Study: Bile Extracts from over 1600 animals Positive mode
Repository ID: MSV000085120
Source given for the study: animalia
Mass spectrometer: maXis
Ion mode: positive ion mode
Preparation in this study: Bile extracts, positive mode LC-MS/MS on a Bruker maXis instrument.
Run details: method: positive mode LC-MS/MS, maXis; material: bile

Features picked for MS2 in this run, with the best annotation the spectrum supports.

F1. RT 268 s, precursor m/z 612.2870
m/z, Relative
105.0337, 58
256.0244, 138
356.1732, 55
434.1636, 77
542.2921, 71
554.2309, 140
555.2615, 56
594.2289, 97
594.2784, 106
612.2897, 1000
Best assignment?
Formula only (level 4): C36H38FN3O5, [M+H]+.
Assigned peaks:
434.1636: C28H21FN3O+
554.2309: C34H33FNO5+ (loss of C2H6N2)
555.2615: C34H36FN2O4+ (loss of C2H3NO)
594.2784: C36H37FN3O4+ (loss of H2O)
612.2897: precursor

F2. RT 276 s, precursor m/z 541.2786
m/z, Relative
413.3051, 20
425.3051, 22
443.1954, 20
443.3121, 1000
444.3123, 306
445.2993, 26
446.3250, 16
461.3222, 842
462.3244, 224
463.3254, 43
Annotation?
C26H46O8S, [M+Na]+, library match (level 2). SMILES CC(CCC(CCO)OS(=O)(=O)O)C1CCC2C3C(O)CC4CC(O)CCC4(C)C3CC(O)C12C. Compound class: Steroids and steroid derivatives.
Assigned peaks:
443.3121: C26H44NaO4+ (loss of H2O4S)
461.3222: C26H46NaO5+ (loss of SO3)

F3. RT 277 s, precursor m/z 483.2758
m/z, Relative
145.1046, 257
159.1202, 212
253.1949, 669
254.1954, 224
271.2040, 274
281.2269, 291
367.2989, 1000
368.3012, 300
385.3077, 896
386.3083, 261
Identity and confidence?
Composition C26H43O6S+; not identified further. Class: Steroids and steroid derivatives. (p = 1.00).
Assigned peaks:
145.1046: C8H17S+
159.1202: C9H19S+
253.1949: C19H25+
271.2040: C19H27O+
367.2989: C23H43OS+
385.3077: C26H41O2+ (loss of H2O4S)
